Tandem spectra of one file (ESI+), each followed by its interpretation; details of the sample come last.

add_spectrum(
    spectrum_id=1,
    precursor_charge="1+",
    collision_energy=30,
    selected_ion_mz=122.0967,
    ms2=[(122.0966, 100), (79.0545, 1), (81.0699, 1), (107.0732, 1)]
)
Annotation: Composition C8H12N+; not identified further. Elutes at 1.7 min.
Peaks:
- 79.0545: C6H7+ (loss of C2H5N)
- 81.0699: C6H9+ (loss of C2H3N)
- 107.0732: C7H9N+•
- 122.0966: C8H12N+ (precursor)

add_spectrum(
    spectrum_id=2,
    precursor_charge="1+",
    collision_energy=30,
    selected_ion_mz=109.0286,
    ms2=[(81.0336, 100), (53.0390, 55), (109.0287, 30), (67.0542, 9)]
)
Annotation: Composition C6H5O2+; not identified further. Elutes at 1.7 min.
Ranked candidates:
- 0.11 5-Hydroxymethyl-2-furancarboxaldehyde, O=Cc1ccc(CO)o1 as [M+H-H2O]+
- 0.05 Pyrogallol, Oc1cccc(O)c1O as [M+H-H2O]+
- 0.05 1,4-benzoquinone, O=C1C=CC(=O)C=C1 as [M+H]+
- 0.03 Hydroxyquinol, Oc1ccc(O)c(O)c1 as [M+H-H2O]+
- 0.76 not listed
Peaks:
- 53.0390: C4H5+ (loss of C2O2)
- 81.0336: C5H5O+ (loss of CO)
- 109.0287: C6H5O2+ (precursor)

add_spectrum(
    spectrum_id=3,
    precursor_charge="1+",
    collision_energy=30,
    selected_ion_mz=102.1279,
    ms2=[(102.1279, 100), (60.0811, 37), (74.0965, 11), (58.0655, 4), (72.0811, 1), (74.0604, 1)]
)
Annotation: Composition C6H16N+; not identified further. Class: Organonitrogen compounds. Elutes at 1.7 min.
Peaks:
- 58.0655: C3H8N+ (loss of C3H8)
- 60.0811: C3H10N+ (loss of C3H6)
- 74.0965: C4H12N+ (loss of C2H4)
- 102.1279: C6H16N+ (precursor)

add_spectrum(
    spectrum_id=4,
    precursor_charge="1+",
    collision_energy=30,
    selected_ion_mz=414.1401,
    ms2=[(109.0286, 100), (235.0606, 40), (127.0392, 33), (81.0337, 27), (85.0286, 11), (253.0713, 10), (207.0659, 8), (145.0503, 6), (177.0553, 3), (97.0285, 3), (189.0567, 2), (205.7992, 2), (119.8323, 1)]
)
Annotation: Likely formula C18H20O10 ([M+NH4]+, ion C18H24NO10+). Elutes at 1.7 min.
Peaks:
- 81.0337: C5H5O+
- 85.0286: C4H5O2+
- 109.0286: C6H5O2+
- 127.0392: C6H7O3+
- 145.0503: C6H9O4+
- 207.0659: C11H11O4+
- 235.0606: C12H11O5+
- 253.0713: C12H13O6+

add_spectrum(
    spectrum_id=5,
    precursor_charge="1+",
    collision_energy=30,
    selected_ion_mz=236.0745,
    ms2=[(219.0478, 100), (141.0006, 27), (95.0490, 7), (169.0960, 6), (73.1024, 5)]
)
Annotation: Diphenylsulfone, O=S(=O)(c1ccccc1)c1ccccc1; C12H10O2S, [M+NH4]+. No standard was run. Class: Benzene and substituted derivatives. Elutes at 1.7 min.
Ranked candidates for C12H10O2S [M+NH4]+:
- 0.95 Diphenylsulfone, O=S(=O)(c1ccccc1)c1ccccc1
- 0.05 not listed
Peaks:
- 95.0490: C6H7O+
- 141.0006: C6H5O2S+ (*S(=O)(=O)c1ccccc1)
- 219.0478: C12H11O2S+ (loss of NH3)

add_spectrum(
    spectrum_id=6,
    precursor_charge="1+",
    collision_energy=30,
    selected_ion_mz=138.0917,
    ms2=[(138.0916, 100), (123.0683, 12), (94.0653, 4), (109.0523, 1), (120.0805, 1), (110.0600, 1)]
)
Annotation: Likely formula C8H11NO ([M+H]+, ion C8H12NO+). Class: Pyridines and derivatives. Elutes at 1.7 min.
Ranked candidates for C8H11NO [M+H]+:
- 0.13 2-Ethyl-3-hydroxy-6-methylpyridine, CCc1nc(C)ccc1O
- 0.87 not listed
Peaks:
- 94.0653: C6H8N+ (loss of C2H4O)
- 109.0523: C6H7NO+•
- 110.0600: C6H8NO+ (loss of C2H4)
- 120.0805: C8H10N+ (loss of H2O)
- 123.0683: C7H9NO+•
- 138.0916: C8H12NO+ (precursor)

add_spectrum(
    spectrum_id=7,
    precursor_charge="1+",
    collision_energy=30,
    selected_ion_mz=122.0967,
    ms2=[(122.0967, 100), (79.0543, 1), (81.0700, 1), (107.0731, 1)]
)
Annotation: Composition C8H12N+; not identified further. Elutes at 1.8 min.
Peaks:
- 79.0543: C6H7+ (loss of C2H5N)
- 81.0700: C6H9+ (loss of C2H3N)
- 107.0731: C7H9N+•
- 122.0967: C8H12N+ (precursor)

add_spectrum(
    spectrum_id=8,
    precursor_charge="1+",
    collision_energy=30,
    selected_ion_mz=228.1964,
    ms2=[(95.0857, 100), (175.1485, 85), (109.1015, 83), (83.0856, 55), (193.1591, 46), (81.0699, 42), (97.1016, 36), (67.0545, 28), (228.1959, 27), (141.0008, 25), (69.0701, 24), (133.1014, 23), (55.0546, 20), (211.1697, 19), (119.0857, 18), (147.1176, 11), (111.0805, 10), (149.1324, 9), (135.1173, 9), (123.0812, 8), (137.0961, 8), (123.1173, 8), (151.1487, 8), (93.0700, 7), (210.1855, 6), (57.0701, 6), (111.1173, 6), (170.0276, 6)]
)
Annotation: Composition C13H26NO2+; not identified further. Class: Fatty Acyls. Elutes at 1.8 min.
Peaks:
- 55.0546: C4H7+
- 57.0701: C4H9+
- 67.0545: C5H7+
- 69.0701: C5H9+
- 81.0699: C6H9+
- 83.0856: C6H11+
- 93.0700: C7H9+
- 95.0857: C7H11+
- 97.1016: C7H13+
- 109.1015: C8H13+
- 111.0805: C7H11O+
- 111.1173: C8H15+
- 119.0857: C9H11+
- 123.0812: C8H11O+
- 123.1173: C9H15+
- 133.1014: C10H13+ (loss of C3H13NO2)
- 135.1173: C10H15+ (loss of C3H11NO2)
- 147.1176: C11H15+ (loss of C2H11NO2)
- 149.1324: C11H17+ (loss of C2H9NO2)
- 151.1487: C11H19+ (loss of C2H7NO2)
- 175.1485: C13H19+ (loss of 2 H2O + NH3)
- 193.1591: C13H21O+ (loss of H2O + NH3)
- 210.1855: C13H24NO+ (loss of H2O)
- 211.1697: C13H23O2+ (loss of NH3)
- 228.1959: C13H26NO2+ (precursor)

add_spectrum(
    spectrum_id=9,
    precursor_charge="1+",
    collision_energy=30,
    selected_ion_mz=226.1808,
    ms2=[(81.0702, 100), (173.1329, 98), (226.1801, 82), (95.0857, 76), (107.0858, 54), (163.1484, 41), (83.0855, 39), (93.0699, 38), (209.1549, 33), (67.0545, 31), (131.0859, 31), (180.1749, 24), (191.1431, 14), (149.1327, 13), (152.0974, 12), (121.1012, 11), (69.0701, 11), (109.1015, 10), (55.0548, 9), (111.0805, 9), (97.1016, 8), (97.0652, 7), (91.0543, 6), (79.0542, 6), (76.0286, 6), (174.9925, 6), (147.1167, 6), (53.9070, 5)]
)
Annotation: Composition C13H24NO2+; not identified further. Elutes at 1.8 min.
Peaks:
- 55.0548: C4H7+
- 67.0545: C5H7+
- 69.0701: C5H9+
- 79.0542: C6H7+
- 81.0702: C6H9+
- 83.0855: C6H11+
- 91.0543: C7H7+
- 93.0699: C7H9+
- 95.0857: C7H11+
- 97.0652: C6H9O+
- 97.1016: C7H13+
- 107.0858: C8H11+
- 109.1015: C8H13+
- 111.0805: C7H11O+
- 121.1012: C9H13+
- 131.0859: C10H11+ (loss of C3H13NO2)
- 147.1167: C11H15+ (loss of C2H9NO2)
- 149.1327: C11H17+ (loss of C2H7NO2)
- 163.1484: C12H19+ (loss of CH5NO2)
- 173.1329: C13H17+ (loss of 2 H2O + NH3)
- 180.1749: C12H22N+ (loss of CH2O2)
- 191.1431: C13H19O+ (loss of H2O + NH3)
- 209.1549: C13H21O2+ (loss of NH3)
- 226.1801: C13H24NO2+ (precursor)

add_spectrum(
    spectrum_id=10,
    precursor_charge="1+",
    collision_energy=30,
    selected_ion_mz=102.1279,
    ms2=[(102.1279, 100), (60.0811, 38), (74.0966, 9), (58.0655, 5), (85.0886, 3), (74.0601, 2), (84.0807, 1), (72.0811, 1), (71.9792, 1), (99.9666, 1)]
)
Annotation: Composition C6H16N+; not identified further. Class: Organonitrogen compounds. Elutes at 1.8 min.
Peaks:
- 58.0655: C3H8N+ (loss of C3H8)
- 60.0811: C3H10N+ (loss of C3H6)
- 74.0966: C4H12N+ (loss of C2H4)
- 102.1279: C6H16N+ (precursor)

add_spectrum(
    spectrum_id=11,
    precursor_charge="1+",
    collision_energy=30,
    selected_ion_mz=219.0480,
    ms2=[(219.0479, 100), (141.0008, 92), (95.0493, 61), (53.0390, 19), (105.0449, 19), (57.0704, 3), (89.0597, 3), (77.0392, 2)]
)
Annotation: Composition C12H11O2S+; not identified further. Class: Benzene and substituted derivatives. Elutes at 1.8 min.
Peaks:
- 53.0390: C4H5+
- 95.0493: C6H7O+
- 141.0008: C6H5O2S+ (loss of C6H6)
- 219.0479: C12H11O2S+ (precursor)

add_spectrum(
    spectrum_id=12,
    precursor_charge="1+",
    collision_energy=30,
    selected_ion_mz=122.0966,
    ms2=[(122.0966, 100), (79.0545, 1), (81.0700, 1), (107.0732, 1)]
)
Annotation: Composition C8H12N+; not identified further. Elutes at 1.8 min.
Peaks:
- 79.0545: C6H7+ (loss of C2H5N)
- 81.0700: C6H9+ (loss of C2H3N)
- 107.0732: C7H9N+•
- 122.0966: C8H12N+ (precursor)

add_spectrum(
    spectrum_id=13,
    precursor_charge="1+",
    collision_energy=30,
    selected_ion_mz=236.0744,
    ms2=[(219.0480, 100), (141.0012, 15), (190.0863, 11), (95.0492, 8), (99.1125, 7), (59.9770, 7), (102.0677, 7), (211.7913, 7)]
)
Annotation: Diphenylsulfone, O=S(=O)(c1ccccc1)c1ccccc1; C12H10O2S, [M+NH4]+. No standard was run. Class: Benzene and substituted derivatives. Elutes at 1.8 min.
Ranked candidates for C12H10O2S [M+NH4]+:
- 0.93 Diphenylsulfone, O=S(=O)(c1ccccc1)c1ccccc1
- 0.07 not listed
Peaks:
- 95.0492: C6H7O+
- 141.0012: C6H5O2S+ (*S(=O)(=O)c1ccccc1)
- 190.0863: C11H12NO2+ (loss of CH2S)
- 219.0480: C12H11O2S+ (loss of NH3)

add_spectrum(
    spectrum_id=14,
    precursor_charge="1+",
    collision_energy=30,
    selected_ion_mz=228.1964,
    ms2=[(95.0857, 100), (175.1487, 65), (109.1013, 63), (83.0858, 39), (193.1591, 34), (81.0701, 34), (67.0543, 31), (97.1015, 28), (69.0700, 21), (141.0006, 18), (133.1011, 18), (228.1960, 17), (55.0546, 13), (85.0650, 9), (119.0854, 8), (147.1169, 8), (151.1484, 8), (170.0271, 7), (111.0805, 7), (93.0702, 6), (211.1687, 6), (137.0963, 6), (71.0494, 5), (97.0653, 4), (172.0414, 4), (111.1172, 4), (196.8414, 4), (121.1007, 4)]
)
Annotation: Composition C13H26NO2+; not identified further. Elutes at 1.8 min.
Peaks:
- 55.0546: C4H7+
- 67.0543: C5H7+
- 69.0700: C5H9+
- 71.0494: C4H7O+
- 81.0701: C6H9+
- 83.0858: C6H11+
- 85.0650: C5H9O+
- 93.0702: C7H9+
- 95.0857: C7H11+
- 97.0653: C6H9O+
- 97.1015: C7H13+
- 109.1013: C8H13+
- 111.0805: C7H11O+
- 111.1172: C8H15+
- 119.0854: C9H11+
- 121.1007: C9H13+
- 133.1011: C10H13+ (loss of C3H13NO2)
- 147.1169: C11H15+ (loss of C2H11NO2)
- 151.1484: C11H19+ (loss of C2H7NO2)
- 175.1487: C13H19+ (loss of 2 H2O + NH3)
- 193.1591: C13H21O+ (loss of H2O + NH3)
- 228.1960: C13H26NO2+ (precursor)

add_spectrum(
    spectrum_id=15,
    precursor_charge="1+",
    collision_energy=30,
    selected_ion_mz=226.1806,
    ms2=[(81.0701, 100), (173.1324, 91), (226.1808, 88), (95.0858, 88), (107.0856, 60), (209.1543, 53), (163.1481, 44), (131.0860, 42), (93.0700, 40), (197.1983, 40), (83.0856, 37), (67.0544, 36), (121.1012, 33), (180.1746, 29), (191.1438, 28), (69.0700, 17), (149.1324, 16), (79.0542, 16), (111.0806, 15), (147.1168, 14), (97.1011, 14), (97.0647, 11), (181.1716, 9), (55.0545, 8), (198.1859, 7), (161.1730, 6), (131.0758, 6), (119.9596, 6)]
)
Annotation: Composition C13H24NO2+; not identified further. Elutes at 1.8 min.
Peaks:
- 55.0545: C4H7+
- 67.0544: C5H7+
- 69.0700: C5H9+
- 79.0542: C6H7+
- 81.0701: C6H9+
- 83.0856: C6H11+
- 93.0700: C7H9+
- 95.0858: C7H11+
- 97.0647: C6H9O+
- 97.1011: C7H13+
- 107.0856: C8H11+
- 111.0806: C7H11O+
- 121.1012: C9H13+
- 131.0860: C10H11+ (loss of C3H13NO2)
- 147.1168: C11H15+ (loss of C2H9NO2)
- 149.1324: C11H17+ (loss of C2H7NO2)
- 163.1481: C12H19+ (loss of CH5NO2)
- 173.1324: C13H17+ (loss of 2 H2O + NH3)
- 180.1746: C12H22N+ (loss of CH2O2)
- 191.1438: C13H19O+ (loss of H2O + NH3)
- 198.1859: C12H24NO+ (loss of CO)
- 209.1543: C13H21O2+ (loss of NH3)
- 226.1808: C13H24NO2+ (precursor)

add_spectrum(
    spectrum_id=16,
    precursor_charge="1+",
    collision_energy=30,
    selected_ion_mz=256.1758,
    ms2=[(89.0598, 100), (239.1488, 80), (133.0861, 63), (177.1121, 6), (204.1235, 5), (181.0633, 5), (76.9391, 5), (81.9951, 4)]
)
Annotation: pentaethylene glycol, OCCOCCOCCOCCOCCO; C10H22O6, [M+NH4]+. No standard was run. Class: Organooxygen compounds. Elutes at 1.8 min.
Ranked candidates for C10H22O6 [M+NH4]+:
- 0.91 pentaethylene glycol, OCCOCCOCCOCCOCCO
- 0.09 not listed
Peaks:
- 89.0598: C4H9O2+ (*CCOCCO)
- 133.0861: C6H13O3+ (*CCOCCOCCO)
- 177.1121: C8H17O4+ (*CCOCCOCCOCCO)
- 204.1235: C9H18NO4+ (loss of CH8O2)
- 239.1488: C10H23O6+ (loss of NH3)

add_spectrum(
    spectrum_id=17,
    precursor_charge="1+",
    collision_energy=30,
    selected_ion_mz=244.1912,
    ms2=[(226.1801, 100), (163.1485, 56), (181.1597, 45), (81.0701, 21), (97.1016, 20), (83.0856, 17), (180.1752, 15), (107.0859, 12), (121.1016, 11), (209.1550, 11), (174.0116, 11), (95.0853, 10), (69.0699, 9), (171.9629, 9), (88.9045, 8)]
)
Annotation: Composition C13H26NO3+; not identified further. Class: Fatty Acyls. Elutes at 1.8 min.
Peaks:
- 69.0699: C5H9+
- 81.0701: C6H9+
- 83.0856: C6H11+
- 95.0853: C7H11+
- 97.1016: C7H13+
- 107.0859: C8H11+
- 121.1016: C9H13+
- 163.1485: C12H19+ (loss of CH7NO3)
- 180.1752: C12H22N+ (loss of CH2O2 + H2O)
- 181.1597: C12H21O+ (loss of CH5NO2)
- 209.1550: C13H21O2+ (loss of H2O + NH3)
- 226.1801: C13H24NO2+ (loss of H2O)

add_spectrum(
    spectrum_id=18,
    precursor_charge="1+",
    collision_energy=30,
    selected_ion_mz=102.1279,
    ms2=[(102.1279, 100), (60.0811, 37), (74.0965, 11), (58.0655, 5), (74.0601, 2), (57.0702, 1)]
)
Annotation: Composition C6H16N+; not identified further. Class: Organonitrogen compounds. Elutes at 1.8 min.
Peaks:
- 58.0655: C3H8N+ (loss of C3H8)
- 60.0811: C3H10N+ (loss of C3H6)
- 74.0965: C4H12N+ (loss of C2H4)
- 102.1279: C6H16N+ (precursor)

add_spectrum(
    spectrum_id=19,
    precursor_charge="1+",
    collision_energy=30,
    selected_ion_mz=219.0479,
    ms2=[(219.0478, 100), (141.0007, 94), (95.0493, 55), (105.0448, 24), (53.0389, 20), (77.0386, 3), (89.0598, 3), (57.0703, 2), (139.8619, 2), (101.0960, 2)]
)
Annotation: Likely formula C12H10O2S ([M+H]+, ion C12H11O2S+). Elutes at 1.8 min.
Ranked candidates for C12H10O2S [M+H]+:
- 0.45 Diphenylsulfone, O=S(=O)(c1ccccc1)c1ccccc1
- 0.55 not listed
Peaks:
- 53.0389: C4H5+
- 95.0493: C6H7O+
- 141.0007: C6H5O2S+ (loss of C6H6)
- 219.0478: C12H11O2S+ (precursor)

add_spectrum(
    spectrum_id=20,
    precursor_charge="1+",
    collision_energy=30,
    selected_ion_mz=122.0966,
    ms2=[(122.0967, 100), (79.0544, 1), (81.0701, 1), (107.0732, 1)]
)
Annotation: Composition C8H12N+; not identified further. Elutes at 1.9 min.
Peaks:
- 79.0544: C6H7+ (loss of C2H5N)
- 81.0701: C6H9+ (loss of C2H3N)
- 107.0732: C7H9N+•
- 122.0967: C8H12N+ (precursor)

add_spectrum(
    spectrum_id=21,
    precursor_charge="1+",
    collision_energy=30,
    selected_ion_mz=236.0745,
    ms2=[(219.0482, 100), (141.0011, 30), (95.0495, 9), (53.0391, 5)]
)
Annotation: Diphenylsulfone, O=S(=O)(c1ccccc1)c1ccccc1; C12H10O2S, [M+NH4]+. No standard was run. Class: Benzene and substituted derivatives. Elutes at 1.9 min.
Ranked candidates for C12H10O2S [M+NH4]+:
- 0.95 Diphenylsulfone, O=S(=O)(c1ccccc1)c1ccccc1
- 0.05 not listed
Peaks:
- 53.0391: C4H5+
- 95.0495: C6H7O+
- 141.0011: C6H5O2S+ (*S(=O)(=O)c1ccccc1)
- 219.0482: C12H11O2S+ (loss of NH3)

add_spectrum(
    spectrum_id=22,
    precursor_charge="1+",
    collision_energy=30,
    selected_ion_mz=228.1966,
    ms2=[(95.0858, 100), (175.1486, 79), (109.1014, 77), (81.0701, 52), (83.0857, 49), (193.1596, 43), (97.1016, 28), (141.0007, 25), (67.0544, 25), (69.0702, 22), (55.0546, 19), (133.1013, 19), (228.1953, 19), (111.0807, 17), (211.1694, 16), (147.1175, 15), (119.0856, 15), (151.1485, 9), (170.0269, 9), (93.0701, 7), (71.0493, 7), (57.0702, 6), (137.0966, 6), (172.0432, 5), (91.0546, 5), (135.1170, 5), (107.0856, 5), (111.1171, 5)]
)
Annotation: Composition C13H26NO2+; not identified further. Class: Fatty Acyls. Elutes at 1.9 min.
Peaks:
- 55.0546: C4H7+
- 57.0702: C4H9+
- 67.0544: C5H7+
- 69.0702: C5H9+
- 71.0493: C4H7O+
- 81.0701: C6H9+
- 83.0857: C6H11+
- 91.0546: C7H7+
- 93.0701: C7H9+
- 95.0858: C7H11+
- 97.1016: C7H13+
- 107.0856: C8H11+
- 109.1014: C8H13+
- 111.0807: C7H11O+
- 111.1171: C8H15+
- 119.0856: C9H11+
- 133.1013: C10H13+ (loss of C3H13NO2)
- 135.1170: C10H15+ (loss of C3H11NO2)
- 147.1175: C11H15+ (loss of C2H11NO2)
- 151.1485: C11H19+ (loss of C2H7NO2)
- 175.1486: C13H19+ (loss of 2 H2O + NH3)
- 193.1596: C13H21O+ (loss of H2O + NH3)
- 211.1694: C13H23O2+ (loss of NH3)
- 228.1953: C13H26NO2+ (precursor)

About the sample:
Organism or sample type: Homo sapiens
Instrument: Thermo Q Exactive Plus Orbitrap
Run details: method: HILIC, positive mode; time: time point 1; material: jejunum lumen supernatant; factor: Time point 1
Study: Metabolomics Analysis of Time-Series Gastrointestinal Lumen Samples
